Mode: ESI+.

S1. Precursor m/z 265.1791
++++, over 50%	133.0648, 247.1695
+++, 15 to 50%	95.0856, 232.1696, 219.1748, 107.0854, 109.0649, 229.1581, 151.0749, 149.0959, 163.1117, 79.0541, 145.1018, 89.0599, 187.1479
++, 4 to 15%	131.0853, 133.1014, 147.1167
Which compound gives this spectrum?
Assigned ions: 247.1695 C16H23O2+, 219.1748 C15H23O+, 133.0648 C9H9O+, 95.0856 C7H11+. The ion is C16H25O3+. Estimated probability 0.98. It comes off at 4.0 min.

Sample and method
Sample origin: Mus musculus
Instrument: Q Exactive
Sample: method: C18 reverse phase, positive mode, Q Exactive; treatment: control (no sleep deprivation); health: healthy; extract: methanol-water (4:1); strain: C57BL/6N; material: serum
Project: ONR Primary - plasma
